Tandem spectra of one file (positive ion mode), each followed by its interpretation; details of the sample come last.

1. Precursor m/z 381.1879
381.188 | 999 <C18H30NaO7+ precursor>
322.170 | 66
321.167 | 787 <C16H26NaO5+ loss of C2H4O2>
261.146 | 192 <C14H22NaO3+ loss of C4H8O4>
201.125 | 71 <C12H18NaO+ loss of C6H12O6>
179.143 | 64 <C12H19O+>
161.132 | 407 <C12H17+>
133.101 | 124
121.101 | 355 <C9H13+>
119.086 | 80 <C9H11+>
109.101 | 50 <C8H13+>
105.070 | 105 <C8H9+>
93.070 | 78 <C7H9+>
79.054 | 51 <C6H7+>
C18H30NaO7+; most likely C18H30O7 as [M+Na]+. No structure assigned. (p = 0.99). It comes off at 291 s.

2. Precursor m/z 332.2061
255.159 | 368 <C14H23O4+ loss of C2H7NO2>
213.148 | 140 <C12H21O3+ loss of C4H9NO3>
195.138 | 999 <C12H19O2+ loss of C4H11NO4>
177.127 | 244 <C12H17O+ loss of C4H13NO5>
159.117 | 114 <C12H15+ loss of C4H15NO6>
149.132 | 486 <C11H17+ loss of C5H13NO6>
139.075 | 106 <C8H11O2+ loss of C8H19NO4>
135.117 | 301 <C10H15+ loss of C6H15NO6>
121.101 | 115 <C9H13+>
109.101 | 100 <C8H13+>
107.085 | 240 <C8H11+>
95.086 | 206 <C7H11+>
93.070 | 219 <C7H9+>
81.070 | 190 <C6H9+>
C16H30NO6+; most likely C16H26O6 as [M+NH4]+. No structure assigned. (p = 0.99). It comes off at 299 s.

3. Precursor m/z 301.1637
122.104 | 41
121.101 | 999 <C9H13+ loss of C6H12O6>
93.070 | 851 <C7H9+>
89.060 | 54 <C4H9O2+>
79.054 | 691 <C6H7+>
55.055 | 93 <C4H7+>
C15H25O6+; most likely C15H24O6 as [M+H]+. No structure assigned. (p = 0.90). It comes off at 290 s.

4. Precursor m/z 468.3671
415.326 | 470
397.311 | 887 <C27H41O2+ loss of H9NO3>
379.301 | 933 <C27H39O+ loss of H11NO4>
347.222 | 448
165.091 | 508 <C10H13O2+>
145.101 | 531 <C11H13+>
119.085 | 410 <C9H11+>
109.101 | 862 <C8H13+>
107.086 | 479 <C8H11+>
95.086 | 791 <C7H11+>
93.070 | 540 <C7H9+>
89.060 | 704
81.070 | 999 <C6H9+>
69.070 | 427 <C5H9+>
The ion is C27H50NO5+. Class: Steroids and steroid derivatives. (p = 1.00). It comes off at 285 s.

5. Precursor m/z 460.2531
263.164 | 126 <C16H23O3+ loss of C6H15NO6>
203.143 | 919 <C14H19O+>
185.132 | 298 <C14H17+>
161.132 | 198 <C12H17+>
159.117 | 161 <C12H15+>
145.101 | 999 <C11H13+>
143.085 | 211 <C11H11+>
133.101 | 210
119.085 | 635 <C9H11+>
117.070 | 211 <C9H9+>
105.070 | 155 <C8H9+>
95.049 | 434 <C6H7O+>
91.054 | 160 <C7H7+>
81.070 | 128 <C6H9+>
C22H38NO9+; most likely C22H34O9 as [M+NH4]+. No structure assigned. (p = 0.96). It comes off at 301 s.

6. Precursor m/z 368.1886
368.189 | 999 <C19H30NO4S+ precursor>
322.183 | 437 <C18H28NO2S+ loss of CH2O2>
308.167 | 552 <C17H26NO2S+ loss of C2H4O2>
262.162 | 147 <C16H24NS+ loss of C3H6O4>
192.032 | 123 <C6H10NO4S+ loss of C13H20>
132.011 | 953 <C4H6NO2S+>
119.085 | 126 <C9H11+>
116.071 | 352 <C5H10NO2+>
95.085 | 141 <C7H11+>
93.070 | 153 <C7H9+>
91.054 | 135 <C7H7+>
86.006 | 140 <C3H4NS+>
79.054 | 156 <C6H7+>
67.055 | 143 <C5H7+>
C19H30NO4S+; most likely C19H29NO4S as [M+H]+. No structure assigned. (p = 0.91). It comes off at 283 s.

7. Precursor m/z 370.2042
370.205 | 999 <C19H32NO4S+ precursor>
324.199 | 437 <C18H30NO2S+ loss of CH2O2>
310.183 | 636 <C17H28NO2S+ loss of C2H4O2>
264.177 | 193 <C16H26NS+ loss of C3H6O4>
192.032 | 114 <C6H10NO4S+ loss of C13H22>
189.164 | 134 <C14H21+ loss of C5H11NO4S>
132.011 | 951 <C4H6NO2S+>
119.085 | 132 <C9H11+>
116.071 | 347 <C5H10NO2+>
95.085 | 144 <C7H11+>
93.070 | 98 <C7H9+>
86.006 | 139 <C3H4NS+>
81.070 | 154 <C6H9+>
67.055 | 122 <C5H7+>
C19H32NO4S+; most likely C19H31NO4S as [M+H]+. No structure assigned. Class: Carboxylic acids and derivatives. (p = 0.88). It comes off at 303 s.

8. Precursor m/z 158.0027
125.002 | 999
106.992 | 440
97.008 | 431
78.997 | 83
No annotation. It comes off at 283 s.

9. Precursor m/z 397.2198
397.220 | 999 <C19H34NaO7+ precursor>
337.198 | 441 <C17H30NaO5+ loss of C2H4O2>
337.161 | 325 <C16H26NaO6+ loss of C3H8O>
277.177 | 179 <C15H26NaO3+ loss of C4H8O4>
172.141 | 126
171.138 | 728 <C10H19O2+>
135.117 | 388 <C10H15+>
121.101 | 133 <C9H13+>
113.096 | 246 <C7H13O+>
107.085 | 254 <C8H11+>
95.085 | 468 <C7H11+>
93.070 | 260 <C7H9+>
81.070 | 193 <C6H9+>
79.054 | 108 <C6H7+>
C19H34NaO7+; most likely C19H34O7 as [M+Na]+. No structure assigned. (p = 0.91). It comes off at 306 s.

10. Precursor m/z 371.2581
371.259 | 999 <C24H35O3+ precursor>
353.248 | 402 <C24H33O2+ loss of H2O>
335.237 | 158 <C24H31O+ loss of 2 H2O>
211.148 | 68 <C16H19+ loss of C8H16O3>
159.117 | 101 <C12H15+>
157.101 | 75 <C12H13+>
145.101 | 89 <C11H13+>
133.102 | 108
133.086 | 171
119.086 | 75 <C9H11+>
107.085 | 84 <C8H11+>
95.085 | 90 <C7H11+>
89.060 | 340
81.070 | 76 <C6H9+>
The ion is C24H35O3+. (p = 1.00). It comes off at 293 s.

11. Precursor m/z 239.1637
161.132 | 225 <C12H17+ loss of C2H6O3>
137.096 | 112 <C9H13O+ loss of C5H10O2>
133.101 | 133
133.086 | 347
121.101 | 392 <C9H13+ loss of C5H10O3>
119.085 | 151 <C9H11+ loss of C5H12O3>
109.101 | 173 <C8H13+ loss of C6H10O3>
105.070 | 171 <C8H9+ loss of C6H14O3>
95.086 | 139 <C7H11+ loss of C7H12O3>
93.070 | 231 <C7H9+ loss of C7H14O3>
89.060 | 999
81.070 | 128 <C6H9+ loss of C8H14O3>
79.054 | 146 <C6H7+ loss of C8H16O3>
57.070 | 281 <C4H9+ loss of C10H14O3>
The ion is C14H23O3+. (p = 0.99). It comes off at 293 s.

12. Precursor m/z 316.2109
239.164 | 999 <C14H23O3+ loss of C2H7NO2>
179.143 | 834 <C12H19O+ loss of C4H11NO4>
161.132 | 847 <C12H17+ loss of C4H13NO5>
135.117 | 731 <C10H15+ loss of C6H15NO5>
133.101 | 235
121.101 | 738 <C9H13+ loss of C7H17NO5>
119.085 | 236 <C9H11+ loss of C7H19NO5>
107.086 | 376 <C8H11+>
105.070 | 268 <C8H9+>
95.085 | 950 <C7H11+>
93.070 | 377 <C7H9+>
85.028 | 269 <C4H5O2+>
81.070 | 361 <C6H9+>
79.054 | 235 <C6H7+>
C16H30NO5+; most likely C16H26O5 as [M+NH4]+. No structure assigned. (p = 0.99). It comes off at 301 s.

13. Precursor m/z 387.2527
369.242 | 773 <C24H33O3+ loss of H2O>
351.232 | 371 <C24H31O2+ loss of 2 H2O>
333.221 | 157 <C24H29O+ loss of 3 H2O>
323.236 | 999 <C23H31O+ loss of CH2O2 + H2O>
305.225 | 121 <C23H29+ loss of CH6O4>
209.132 | 145 <C16H17+ loss of C8H18O4>
199.148 | 176 <C15H19+ loss of C9H16O4>
147.117 | 189 <C11H15+>
145.101 | 220 <C11H13+>
123.080 | 114 <C8H11O+>
119.085 | 138 <C9H11+>
109.065 | 440 <C7H9O+>
105.070 | 135 <C8H9+>
97.065 | 521 <C6H9O+>
The ion is C24H35O4+. Class: Steroids and steroid derivatives. (p = 1.00). It comes off at 304 s.

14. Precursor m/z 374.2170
297.169 | 403 <C16H25O5+ loss of C2H7NO2>
237.148 | 385 <C14H21O3+ loss of C4H11NO4>
177.127 | 999 <C12H17O+ loss of C6H15NO6>
159.117 | 604 <C12H15+>
135.117 | 295 <C10H15+>
135.080 | 121 <C9H11O+>
133.101 | 199
131.085 | 189 <C10H11+>
119.086 | 367 <C9H11+>
117.070 | 133 <C9H9+>
107.085 | 189 <C8H11+>
105.070 | 151 <C8H9+>
93.070 | 252 <C7H9+>
91.054 | 138 <C7H7+>
C18H32NO7+; most likely C18H28O7 as [M+NH4]+. No structure assigned. (p = 0.99). It comes off at 281 s.

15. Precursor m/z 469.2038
469.202 | 639 <C21H34NaO10+ precursor>
409.182 | 489 <C19H30NaO8+ loss of C2H4O2>
349.162 | 164 <C17H26NaO6+ loss of C4H8O4>
289.141 | 69 <C15H22NaO4+ loss of C6H12O6>
148.120 | 47
147.117 | 999 <C11H15+>
119.085 | 376 <C9H11+>
105.070 | 392 <C8H9+>
93.070 | 82 <C7H9+>
91.054 | 299 <C7H7+>
81.070 | 108 <C6H9+>
79.054 | 62 <C6H7+>
69.070 | 60 <C5H9+>
67.055 | 78 <C5H7+>
C21H34NaO10+; most likely C21H34O10 as [M+Na]+. No structure assigned. Class: Carboxylic acids and derivatives. (p = 0.93). It comes off at 305 s.

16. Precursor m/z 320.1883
303.162 | 453 <C15H27O4S+ loss of NH3>
199.169 | 246 <C12H23O2+ loss of C3H7NO2S>
181.159 | 796 <C12H21O+ loss of C3H9NO3S>
171.120 | 301 <C10H19S+ loss of C5H11NO4>
163.148 | 999 <C12H19+ loss of C3H11NO4S>
121.101 | 241 <C9H13+ loss of C6H17NO4S>
107.085 | 277 <C8H11+>
97.101 | 299 <C7H13+>
95.085 | 200 <C7H11+>
93.070 | 143 <C7H9+>
83.086 | 395 <C6H11+>
81.070 | 317 <C6H9+>
69.070 | 199 <C5H9+>
55.055 | 162 <C4H7+>
The ion is C15H30NO4S+. Class: Carboxylic acids and derivatives. (p = 1.00). It comes off at 284 s.

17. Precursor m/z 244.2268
244.227 | 415 <C14H30NO2+ precursor>
241.127 | 88
232.122 | 279
226.217 | 999 <C14H28NO+ loss of H2O>
223.117 | 143
214.111 | 86
118.086 | 97
109.101 | 91 <C8H13+ loss of C6H17NO2>
100.076 | 197
95.085 | 125 <C7H11+ loss of C7H19NO2>
86.060 | 86
85.028 | 72 <C4H5O2+ loss of C10H25N>
72.081 | 101
57.070 | 78 <C4H9+ loss of C10H21NO2>
The ion is C14H30NO2+. (p = 1.00). It comes off at 292 s.

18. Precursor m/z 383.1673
383.167 | 999 <C17H28NaO8+ precursor>
324.149 | 65
323.146 | 707 <C15H24NaO6+ loss of C2H4O2>
263.125 | 129 <C13H20NaO4+ loss of C4H8O4>
122.104 | 48
121.101 | 935 <C9H13+>
93.070 | 503 <C7H9+>
83.010 | 50 <C2H4NaO2+>
79.054 | 404 <C6H7+>
C17H28NaO8+; most likely C17H28O8 as [M+Na]+. No structure assigned. Class: Carboxylic acids and derivatives. (p = 0.94). It comes off at 288 s.
Chance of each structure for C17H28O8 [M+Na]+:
4,6,8-triacetyloxynonan-2-yl acetate, CC(=O)OC(C)CC(CC(CC(C)OC(C)=O)OC(C)=O)OC(C)=O (0.06)
[(2R,3R,4R,5S)-3,4,5-triacetyloxynonan-2-yl] acetate, CCCCC(OC(C)=O)C(OC(C)=O)C(OC(C)=O)C(C)OC(C)=O (0.04)
not listed (0.90)

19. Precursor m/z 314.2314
314.232 | 312 <C17H32NO4+ precursor>
255.159 | 172 <C14H23O4+ loss of C3H9N>
186.149 | 94 <C10H20NO2+ loss of C7H12O2>
171.138 | 74 <C10H19O2+ loss of C7H13NO2>
168.138 | 55 <C10H18NO+ loss of C7H14O3>
153.127 | 140 <C10H17O+ loss of C7H15NO3>
128.143 | 260 <C8H18N+ loss of C9H14O4>
85.028 | 999 <C4H5O2+>
69.070 | 56 <C5H9+>
60.081 | 65 <C3H10N+>
Level 3: CAR 10:1 | C17H31NO4 | [M+H]+. The chain is known only by its carbons and double bonds. It comes off at 298 s.

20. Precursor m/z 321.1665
321.167 | 999 <C16H26NaO5+ precursor>
262.149 | 38
261.146 | 634 <C14H22NaO3+ loss of C2H4O2>
201.125 | 85 <C12H18NaO+ loss of C4H8O4>
179.143 | 58 <C12H19O+ loss of C4H7NaO4>
161.132 | 79 <C12H17+ loss of C4H9NaO5>
135.117 | 80 <C10H15+ loss of C6H11NaO5>
121.101 | 72 <C9H13+>
119.086 | 40 <C9H11+>
107.085 | 42 <C8H11+>
95.085 | 102 <C7H11+>
93.070 | 46 <C7H9+>
81.070 | 69 <C6H9+>
62.060 | 46
C16H26NaO5+; most likely C16H26O5 as [M+Na]+. No structure assigned. (p = 0.93). It comes off at 300 s.

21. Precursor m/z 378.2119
319.151 | 132
301.164 | 75 <C15H25O6+ loss of C2H7NO2>
237.148 | 77 <C14H21O3+ loss of C3H11NO5>
177.127 | 81 <C12H17O+>
122.104 | 48
121.101 | 999 <C9H13+>
93.070 | 450 <C7H9+>
79.054 | 375 <C6H7+>
C17H32NO8+; most likely C17H28O8 as [M+NH4]+. No structure assigned. Class: Carboxylic acids and derivatives. (p = 0.99). It comes off at 288 s.
Chance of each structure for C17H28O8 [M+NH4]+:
4,6,8-triacetyloxynonan-2-yl acetate, CC(=O)OC(C)CC(CC(CC(C)OC(C)=O)OC(C)=O)OC(C)=O (0.21)
[5-acetyloxy-3,3-bis(2-acetyloxyethyl)pentyl] acetate, CC(=O)OCCC(CCOC(C)=O)(CCOC(C)=O)CCOC(C)=O (0.14)
[(2R,3R,4R,5S)-3,4,5-triacetyloxynonan-2-yl] acetate, CCCCC(OC(C)=O)C(OC(C)=O)C(OC(C)=O)C(C)OC(C)=O (0.06)
not listed (0.59)

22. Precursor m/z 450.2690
195.003 | 467
193.159 | 699 <C13H21O+>
175.148 | 952 <C13H19+>
149.132 | 806 <C11H17+>
147.117 | 473 <C11H15+>
133.101 | 801
121.101 | 514 <C9H13+>
119.085 | 999 <C9H11+>
109.101 | 531 <C8H13+>
107.085 | 532 <C8H11+>
105.070 | 631 <C8H9+>
95.085 | 794 <C7H11+>
93.070 | 818 <C7H9+>
81.070 | 760 <C6H9+>
C21H40NO9+; most likely C21H36O9 as [M+NH4]+. No structure assigned. (p = 0.92). It comes off at 291 s.

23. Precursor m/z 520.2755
263.164 | 122 <C16H23O3+>
203.143 | 613 <C14H19O+>
185.132 | 527 <C14H17+>
145.101 | 999 <C11H13+>
143.086 | 232 <C11H11+>
133.101 | 122
129.070 | 134 <C10H9+>
119.085 | 129 <C9H11+>
117.070 | 162 <C9H9+>
105.070 | 163 <C8H9+>
93.070 | 122 <C7H9+>
91.054 | 146 <C7H7+>
89.060 | 123 <C4H9O2+>
85.028 | 112 <C4H5O2+>
C24H42NO11+; most likely C24H38O11 as [M+NH4]+. No structure assigned. (p = 0.93). It comes off at 289 s.

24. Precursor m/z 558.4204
233.175 | 42 <C12H25O4+>
175.133 | 141 <C9H19O3+>
117.091 | 391 <C6H13O2+>
115.075 | 48 <C6H11O2+>
59.050 | 999 <C3H7O+>
57.034 | 78 <C3H5O+>
PPG (9), CC(O)COC(C)COC(C)COC(C)COC(C)COC(C)COC(C)COC(C)COC(C)CO; C27H56O10, [M+NH4]+. No standard was run. Class: Organooxygen compounds. (p = 0.97). It comes off at 291 s.
Chance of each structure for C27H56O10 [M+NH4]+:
PPG (9), CC(O)COC(C)COC(C)COC(C)COC(C)COC(C)COC(C)COC(C)COC(C)CO (0.97)
not listed (0.03)

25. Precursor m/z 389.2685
389.270 | 504 <C24H37O4+ precursor>
371.259 | 453 <C24H35O3+ loss of H2O>
353.247 | 850 <C24H33O2+ loss of 2 H2O>
335.236 | 517 <C24H31O+ loss of 3 H2O>
193.122 | 339 <C12H17O2+ loss of C12H20O2>
175.112 | 374 <C12H15O+>
147.117 | 413 <C11H15+>
133.101 | 999
107.085 | 305 <C8H11+>
105.070 | 379 <C8H9+>
95.085 | 498 <C7H11+>
93.070 | 400 <C7H9+>
89.060 | 363
81.070 | 311 <C6H9+>
The ion is C24H37O4+. Class: Steroids and steroid derivatives. (p = 1.00). It comes off at 297 s.

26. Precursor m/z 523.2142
523.214 | 999 <C24H36NaO11+ precursor>
463.194 | 652 <C22H32NaO9+ loss of C2H4O2>
403.172 | 263 <C20H28NaO7+ loss of C4H8O4>
201.127 | 231 <C14H17O+>
159.117 | 184 <C12H15+>
145.101 | 222 <C11H13+>
143.085 | 291 <C11H11+>
131.085 | 153 <C10H11+>
117.070 | 748 <C9H9+>
105.070 | 132 <C8H9+>
95.085 | 127 <C7H11+>
93.070 | 137 <C7H9+>
89.060 | 221 <C4H9O2+>
81.070 | 177 <C6H9+>
C24H36NaO11+; most likely C24H36O11 as [M+Na]+. No structure assigned. (p = 0.95). It comes off at 282 s.

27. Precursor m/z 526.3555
508.344 | 910 <C29H50NO4S+ loss of H2O>
490.334 | 723 <C29H48NO3S+ loss of 2 H2O>
351.305 | 585 <C26H39+ loss of C3H13NO5S>
255.211 | 466 <C19H27+>
201.164 | 490 <C15H21+>
161.132 | 455 <C12H17+>
145.101 | 639 <C11H13+>
122.027 | 555 <C3H8NO2S+>
121.101 | 585 <C9H13+>
109.101 | 458 <C8H13+>
107.085 | 542 <C8H11+>
105.070 | 443 <C8H9+>
95.085 | 999 <C7H11+>
81.070 | 848 <C6H9+>
The ion is C29H52NO5S+. Class: Steroids and steroid derivatives. (p = 1.00). It comes off at 298 s.

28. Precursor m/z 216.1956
216.196 | 212 <C12H26NO2+ precursor>
198.185 | 114 <C12H24NO+ loss of H2O>
175.189 | 51
174.185 | 999 <C10H24NO+ loss of C2H2O>
156.175 | 145 <C10H22N+ loss of C2H4O2>
87.044 | 88 <C4H7O2+ loss of C8H19N>
The ion is C12H26NO2+. Class: Carboxylic acids and derivatives. (p = 1.00). It comes off at 282 s.

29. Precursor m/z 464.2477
148.120 | 53
147.117 | 999 <C11H15+>
132.011 | 96
119.085 | 267 <C9H11+>
105.070 | 266 <C8H9+>
93.070 | 45 <C7H9+>
91.054 | 203 <C7H7+>
81.070 | 56 <C6H9+>
69.070 | 41 <C5H9+>
67.055 | 50 <C5H7+>
C21H38NO10+; most likely C21H34O10 as [M+NH4]+. No structure assigned. Class: Carboxylic acids and derivatives. (p = 0.95). It comes off at 305 s.

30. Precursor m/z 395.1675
395.167 | 999 <C18H28NaO8+ precursor>
336.149 | 48
335.146 | 462 <C16H24NaO6+ loss of C2H4O2>
275.125 | 179 <C14H20NaO4+ loss of C4H8O4>
227.200 | 53 <C14H27O2+ loss of C4HNaO6>
215.105 | 78 <C12H16NaO2+ loss of C6H12O6>
175.112 | 56 <C12H15O+>
136.053 | 70 <C8H8O2+•>
133.101 | 194
119.085 | 41 <C9H11+>
105.070 | 122 <C8H9+>
95.086 | 50 <C7H11+>
93.070 | 62 <C7H9+>
91.054 | 72 <C7H7+>
C18H28NaO8+; most likely C18H28O8 as [M+Na]+. No structure assigned. Class: Carboxylic acids and derivatives. (p = 0.99). It comes off at 293 s.

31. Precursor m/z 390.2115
211.133 | 219 <C12H19O3+ loss of C6H13NO5>
193.122 | 269 <C12H17O2+ loss of C6H15NO6>
175.112 | 186 <C12H15O+>
151.112 | 243 <C10H15O+>
149.023 | 115 <C8H5O3+>
147.117 | 171 <C11H15+>
135.080 | 102 <C9H11O+>
133.101 | 999
129.055 | 184 <C6H9O3+>
119.085 | 98 <C9H11+>
109.101 | 102 <C8H13+>
105.070 | 453 <C8H9+>
93.070 | 200 <C7H9+>
91.054 | 220 <C7H7+>
C18H32NO8+; most likely C18H28O8 as [M+NH4]+. No structure assigned. (p = 0.98). It comes off at 294 s.
Chance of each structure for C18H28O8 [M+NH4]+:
[2,4,5-tris(acetyloxymethyl)cyclohexyl]methyl acetate, CC(=O)OCC1CC(COC(C)=O)C(COC(C)=O)CC1COC(C)=O (0.20)
not listed (0.80)

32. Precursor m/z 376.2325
299.184 | 115 <C16H27O5+ loss of C2H7NO2>
239.164 | 333 <C14H23O3+ loss of C4H11NO4>
179.143 | 281 <C12H19O+ loss of C6H15NO6>
161.132 | 999 <C12H17+>
135.117 | 90 <C10H15+>
133.101 | 263
125.096 | 88 <C8H13O+>
121.101 | 710 <C9H13+>
119.085 | 167 <C9H11+>
109.101 | 102 <C8H13+>
105.070 | 218 <C8H9+>
93.070 | 155 <C7H9+>
81.070 | 112 <C6H9+>
79.054 | 99 <C6H7+>
C18H34NO7+; most likely C18H30O7 as [M+NH4]+. No structure assigned. (p = 1.00). It comes off at 291 s.

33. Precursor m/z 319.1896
319.190 | 61 <C19H27O4+ precursor>
301.180 | 209 <C19H25O3+ loss of H2O>
283.169 | 207 <C19H23O2+ loss of 2 H2O>
273.148 | 45 <C17H21O3+ loss of C2H6O>
203.106 | 230 <C13H15O2+ loss of C6H12O2>
189.091 | 84 <C12H13O2+ loss of C7H14O2>
177.091 | 100 <C11H13O2+ loss of C8H14O2>
166.095 | 45
165.091 | 999 <C10H13O2+ loss of C9H14O2>
149.096 | 115 <C10H13O+ loss of C9H14O3>
125.096 | 65 <C8H13O+ loss of C11H14O3>
121.101 | 75 <C9H13+ loss of C10H14O4>
97.101 | 45 <C7H13+>
93.070 | 77 <C7H9+>
The ion is C19H27O4+. (p = 1.00). It comes off at 294 s.

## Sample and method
Organism or sample type: Homo sapiens
Instrument: Q Exactive
Study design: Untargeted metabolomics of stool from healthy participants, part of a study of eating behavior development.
Method: C18 RP-UHPLC, Q Exactive, positive mode
Extract: ethanol-water (9:1)
Material: stool
Clinical group: healthy
Project: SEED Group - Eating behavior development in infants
Tags: Metabolomics
